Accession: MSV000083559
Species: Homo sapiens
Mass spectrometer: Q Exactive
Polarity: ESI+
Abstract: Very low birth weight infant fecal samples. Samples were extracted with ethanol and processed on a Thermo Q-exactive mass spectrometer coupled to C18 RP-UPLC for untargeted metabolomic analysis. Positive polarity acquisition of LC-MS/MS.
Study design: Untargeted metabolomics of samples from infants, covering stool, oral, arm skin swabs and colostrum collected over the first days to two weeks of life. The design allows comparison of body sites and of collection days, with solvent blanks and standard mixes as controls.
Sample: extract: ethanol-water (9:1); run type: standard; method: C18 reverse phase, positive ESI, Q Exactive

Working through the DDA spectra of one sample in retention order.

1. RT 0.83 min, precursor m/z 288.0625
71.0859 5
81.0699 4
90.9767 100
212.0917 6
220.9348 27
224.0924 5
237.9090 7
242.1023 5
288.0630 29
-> No confident match or formula.

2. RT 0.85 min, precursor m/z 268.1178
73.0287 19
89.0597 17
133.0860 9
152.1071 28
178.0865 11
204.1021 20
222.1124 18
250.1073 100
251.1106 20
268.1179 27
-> C13H18NO5+; most likely C13H17NO5 as [M+H]+. No structure assigned.
Peak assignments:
  73.0287 C3H5O2+
  89.0597 C4H9O2+
  133.0860 C6H13O3+
  152.1071 C9H14NO+
  178.0865 C10H12NO2+ (C3H6O3 lost)
  204.1021 C12H14NO2+ (CH2O2 + H2O lost)
  222.1124 C12H16NO3+ (CH2O2 lost)
  250.1073 C13H16NO4+ (H2O lost)
  268.1179 C13H18NO5+ precursor

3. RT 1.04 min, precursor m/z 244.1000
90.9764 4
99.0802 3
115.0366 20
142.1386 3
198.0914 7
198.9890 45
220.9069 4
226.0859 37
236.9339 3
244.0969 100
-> No annotation.

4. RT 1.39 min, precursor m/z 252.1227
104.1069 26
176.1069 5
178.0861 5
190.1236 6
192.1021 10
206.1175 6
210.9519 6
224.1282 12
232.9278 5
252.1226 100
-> C13H18NO4+; most likely C13H17NO4 as [M+H]+. No structure assigned.
Peak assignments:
  104.1069 C5H14NO+
  176.1069 C11H14NO+ (C2H4O3 lost)
  178.0861 C10H12NO2+ (C3H6O2 lost)
  190.1236 C12H16NO+ (CH2O3 lost)
  192.1021 C11H14NO2+ (C2H4O2 lost)
  206.1175 C12H16NO2+ (CH2O2 lost)
  224.1282 C12H18NO3+ (CO lost)
  252.1226 C13H18NO4+ precursor

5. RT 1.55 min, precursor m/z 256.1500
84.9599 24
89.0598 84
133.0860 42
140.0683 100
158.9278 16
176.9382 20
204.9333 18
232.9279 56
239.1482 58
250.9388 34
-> Unknown.

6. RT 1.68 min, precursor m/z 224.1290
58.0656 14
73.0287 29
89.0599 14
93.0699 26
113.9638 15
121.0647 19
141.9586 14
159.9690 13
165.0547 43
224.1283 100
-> Ion formula C12H18NO3+; adduct and structure open.
Peak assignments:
  58.0656 C3H8N+
  73.0287 C3H5O2+
  93.0699 C7H9+
  121.0647 C8H9O+
  165.0547 C9H9O3+ (C3H9N lost)
  224.1283 C12H18NO3+ precursor

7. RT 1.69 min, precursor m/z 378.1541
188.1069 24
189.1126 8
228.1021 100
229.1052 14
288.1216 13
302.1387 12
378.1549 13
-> Unknown.

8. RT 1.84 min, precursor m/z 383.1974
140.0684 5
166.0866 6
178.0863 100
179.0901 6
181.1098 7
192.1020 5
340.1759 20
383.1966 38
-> No confident match or formula.
